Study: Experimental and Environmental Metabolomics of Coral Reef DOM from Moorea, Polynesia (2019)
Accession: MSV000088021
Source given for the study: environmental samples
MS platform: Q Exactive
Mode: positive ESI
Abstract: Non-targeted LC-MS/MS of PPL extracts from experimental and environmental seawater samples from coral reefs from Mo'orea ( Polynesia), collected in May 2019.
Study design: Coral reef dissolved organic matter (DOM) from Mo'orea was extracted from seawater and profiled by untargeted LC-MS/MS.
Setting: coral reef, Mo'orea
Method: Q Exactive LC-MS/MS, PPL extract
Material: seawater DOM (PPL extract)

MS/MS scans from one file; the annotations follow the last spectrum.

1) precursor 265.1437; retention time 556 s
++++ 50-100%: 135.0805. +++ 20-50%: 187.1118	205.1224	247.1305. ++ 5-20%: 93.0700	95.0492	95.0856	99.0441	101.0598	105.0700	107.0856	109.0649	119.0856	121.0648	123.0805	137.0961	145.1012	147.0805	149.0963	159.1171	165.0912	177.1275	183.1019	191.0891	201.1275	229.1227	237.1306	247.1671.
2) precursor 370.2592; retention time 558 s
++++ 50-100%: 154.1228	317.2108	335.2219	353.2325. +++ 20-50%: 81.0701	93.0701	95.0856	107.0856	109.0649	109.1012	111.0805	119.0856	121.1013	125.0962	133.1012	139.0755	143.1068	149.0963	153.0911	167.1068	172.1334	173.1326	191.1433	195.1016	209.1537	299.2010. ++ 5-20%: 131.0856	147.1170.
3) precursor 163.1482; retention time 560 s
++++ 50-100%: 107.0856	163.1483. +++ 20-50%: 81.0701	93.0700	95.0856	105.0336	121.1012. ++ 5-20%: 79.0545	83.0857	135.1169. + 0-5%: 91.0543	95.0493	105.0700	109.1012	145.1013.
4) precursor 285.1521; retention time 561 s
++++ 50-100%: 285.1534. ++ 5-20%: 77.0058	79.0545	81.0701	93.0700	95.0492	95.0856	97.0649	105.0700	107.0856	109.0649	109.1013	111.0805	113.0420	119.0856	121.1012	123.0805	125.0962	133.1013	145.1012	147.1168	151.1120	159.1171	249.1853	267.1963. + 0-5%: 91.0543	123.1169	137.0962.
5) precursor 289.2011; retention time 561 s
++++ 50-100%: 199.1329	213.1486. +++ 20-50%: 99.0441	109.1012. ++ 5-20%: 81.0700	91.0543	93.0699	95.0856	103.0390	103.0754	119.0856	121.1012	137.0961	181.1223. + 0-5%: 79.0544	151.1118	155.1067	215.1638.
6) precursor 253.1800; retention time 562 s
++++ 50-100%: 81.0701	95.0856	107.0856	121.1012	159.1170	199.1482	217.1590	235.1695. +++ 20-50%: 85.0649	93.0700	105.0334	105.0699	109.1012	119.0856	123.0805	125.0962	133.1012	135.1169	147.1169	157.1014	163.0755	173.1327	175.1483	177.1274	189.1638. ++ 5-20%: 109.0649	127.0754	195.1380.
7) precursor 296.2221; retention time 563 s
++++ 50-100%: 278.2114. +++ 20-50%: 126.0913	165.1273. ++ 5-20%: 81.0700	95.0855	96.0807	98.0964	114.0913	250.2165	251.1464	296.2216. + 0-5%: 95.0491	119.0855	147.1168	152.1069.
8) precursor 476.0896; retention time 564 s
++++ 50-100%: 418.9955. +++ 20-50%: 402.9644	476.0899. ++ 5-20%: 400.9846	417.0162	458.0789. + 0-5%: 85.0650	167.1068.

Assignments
1 (265.1437): Ion formula C15H21O4+; adduct and structure open.
Fragment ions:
- 93.0700 = C7H9+ (C8H12O4 lost)
- 95.0492 = C6H7O+ (C9H14O3 lost)
- 95.0856 = C7H11+ (C8H10O4 lost)
- 99.0441 = C5H7O2+ (C10H14O2 lost)
- 101.0598 = C5H9O2+ (C10H12O2 lost)
- 105.0700 = C8H9+ (C7H12O4 lost)
- 107.0856 = C8H11+ (C7H10O4 lost)
- 109.0649 = C7H9O+ (C8H12O3 lost)
- 119.0856 = C9H11+ (C6H10O4 lost)
- 121.0648 = C8H9O+ (C7H12O3 lost)
- 135.0805 = C9H11O+ (C6H10O3 lost)
- 137.0961 = C9H13O+ (C6H8O3 lost)
- 145.1012 = C11H13+ (C4H8O4 lost)
- 147.0805 = C10H11O+ (C5H10O3 lost)
- 149.0963 = C10H13O+ (C5H8O3 lost)
- 159.1171 = C12H15+ (C3H6O4 lost)
- 165.0912 = C10H13O2+ (C5H8O2 lost)
- 177.1275 = C12H17O+ (C3H4O3 lost)
- 183.1019 = C10H15O3+ (C5H6O lost)
- 187.1118 = C13H15O+ (C2H6O3 lost)
- 201.1275 = C14H17O+ (CH2O2 + H2O lost)
- 205.1224 = C13H17O2+ (C2H4O2 lost)
- 229.1227 = C15H17O2+ (2 H2O lost)
2 (370.2592): Ion formula C20H36NO5+; adduct and structure open.
Fragment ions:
- 81.0701 = C6H9+
- 93.0701 = C7H9+
- 95.0856 = C7H11+
- 107.0856 = C8H11+
- 109.0649 = C7H9O+
- 109.1012 = C8H13+
- 111.0805 = C7H11O+
- 119.0856 = C9H11+
- 125.0962 = C8H13O+
- 131.0856 = C10H11+
- 139.0755 = C8H11O2+
- 143.1068 = C8H15O2+
- 147.1170 = C11H15+
- 149.0963 = C10H13O+
- 153.0911 = C9H13O2+
- 154.1228 = C9H16NO+
- 167.1068 = C10H15O2+
- 172.1334 = C9H18NO2+ (C11H18O3 lost)
- 173.1326 = C13H17+ (C7H19NO5 lost)
- 191.1433 = C13H19O+ (C7H17NO4 lost)
- 195.1016 = C11H15O3+ (C9H21NO2 lost)
- 209.1537 = C13H21O2+ (C7H15NO3 lost)
- 299.2010 = C20H27O2+ (H9NO3 lost)
- 317.2108 = C20H29O3+ (2 H2O + NH3 lost)
- 335.2219 = C20H31O4+ (H2O + NH3 lost)
- 353.2325 = C20H33O5+ (NH3 lost)
3 (163.1482): Ion formula C12H19+; adduct and structure open.
Fragment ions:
- 79.0545 = C6H7+ (C6H12 lost)
- 81.0701 = C6H9+ (C6H10 lost)
- 83.0857 = C6H11+ (C6H8 lost)
- 91.0543 = C7H7+ (C5H12 lost)
- 93.0700 = C7H9+ (C5H10 lost)
- 95.0856 = C7H11+ (C5H8 lost)
- 105.0700 = C8H9+ (C4H10 lost)
- 107.0856 = C8H11+ (C4H8 lost)
- 135.1169 = C10H15+ (C2H4 lost)
- 163.1483 = C12H19+ precursor
4 (285.1521): Best ion formula, uncertain: C15H25O3S+.
Fragment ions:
- 77.0058 = C2H5OS+
- 79.0545 = C6H7+
- 81.0701 = C6H9+
- 91.0543 = C7H7+ (C8H18O3S lost)
- 93.0700 = C7H9+ (C8H16O3S lost)
- 95.0492 = C6H7O+ (C9H18O2S lost)
- 95.0856 = C7H11+ (C8H14O3S lost)
- 97.0649 = C6H9O+ (C9H16O2S lost)
- 105.0700 = C8H9+ (C7H16O3S lost)
- 107.0856 = C8H11+ (C7H14O3S lost)
- 109.0649 = C7H9O+ (C8H16O2S lost)
- 109.1013 = C8H13+ (C7H12O3S lost)
- 111.0805 = C7H11O+ (C8H14O2S lost)
- 113.0420 = C6H9S+ (C9H16O3 lost)
- 119.0856 = C9H11+ (C6H14O3S lost)
- 123.1169 = C9H15+ (C6H10O3S lost)
- 125.0962 = C8H13O+ (C7H12O2S lost)
- 137.0962 = C9H13O+ (C6H12O2S lost)
- 145.1012 = C11H13+ (C4H12O3S lost)
- 147.1168 = C11H15+ (C4H10O3S lost)
- 151.1120 = C10H15O+ (C5H10O2S lost)
- 159.1171 = C12H15+ (C3H10O3S lost)
- 285.1534 = C15H25O3S+ precursor
5 (289.2011): C15H29O5+; most likely C15H28O5 as [M+H]+. No structure assigned.
Fragment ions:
- 81.0700 = C6H9+
- 91.0543 = C7H7+ (C8H22O5 lost)
- 93.0699 = C7H9+ (C8H20O5 lost)
- 95.0856 = C7H11+ (C8H18O5 lost)
- 99.0441 = C5H7O2+ (C10H22O3 lost)
- 103.0390 = C4H7O3+ (C11H22O2 lost)
- 103.0754 = C5H11O2+ (C10H18O3 lost)
- 109.1012 = C8H13+ (C7H16O5 lost)
- 119.0856 = C9H11+ (C6H18O5 lost)
- 137.0961 = C9H13O+ (C6H16O4 lost)
- 199.1329 = C11H19O3+ (C4H10O2 lost)
- 213.1486 = C12H21O3+ (C3H8O2 lost)
6 (253.1800): C15H25O3+; most likely C15H24O3 as [M+H]+. No structure assigned.
Fragment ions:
- 81.0701 = C6H9+ (C9H16O3 lost)
- 85.0649 = C5H9O+ (C10H16O2 lost)
- 93.0700 = C7H9+ (C8H16O3 lost)
- 95.0856 = C7H11+ (C8H14O3 lost)
- 105.0334 = C7H5O+ (C8H20O2 lost)
- 105.0699 = C8H9+ (C7H16O3 lost)
- 107.0856 = C8H11+ (C7H14O3 lost)
- 109.0649 = C7H9O+ (C8H16O2 lost)
- 109.1012 = C8H13+ (C7H12O3 lost)
- 119.0856 = C9H11+ (C6H14O3 lost)
- 125.0962 = C8H13O+ (C7H12O2 lost)
- 127.0754 = C7H11O2+ (C8H14O lost)
- 135.1169 = C10H15+ (C5H10O3 lost)
- 147.1169 = C11H15+ (C4H10O3 lost)
- 157.1014 = C12H13+ (C3H12O3 lost)
- 159.1170 = C12H15+ (C3H10O3 lost)
- 173.1327 = C13H17+ (C2H8O3 lost)
- 175.1483 = C13H19+ (C2H6O3 lost)
- 177.1274 = C12H17O+ (C3H8O2 lost)
- 189.1638 = C14H21+ (CH2O2 + H2O lost)
- 195.1380 = C12H19O2+ (C3H6O lost)
- 199.1482 = C15H19+ (3 H2O lost)
- 217.1590 = C15H21O+ (2 H2O lost)
- 235.1695 = C15H23O2+ (H2O lost)
Ranked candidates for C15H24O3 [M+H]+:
- tricinonoic acid, C=C(C=CC(CCC(C)=O)C(C)C)CCC(=O)O 15%
- 7-methylidene-10-oxo-4-propan-2-ylundec-5-enoic acid, C=C(C=CC(CCC(=O)O)C(C)C)CCC(C)=O 8%
- something else 77%
7 (296.2221): Ion formula C17H30NO3+; adduct and structure open.
Fragment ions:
- 81.0700 = C6H9+
- 95.0491 = C6H7O+
- 95.0855 = C7H11+
- 96.0807 = C6H10N+
- 98.0964 = C6H12N+ (C11H18O3 lost)
- 114.0913 = C6H12NO+ (C11H18O2 lost)
- 126.0913 = C7H12NO+ (C10H18O2 lost)
- 165.1273 = C11H17O+ (C6H13NO2 lost)
- 250.2165 = C16H28NO+ (CH2O2 lost)
- 278.2114 = C17H28NO2+ (H2O lost)
- 296.2216 = C17H30NO3+ precursor
8 (476.0896): Unknown.
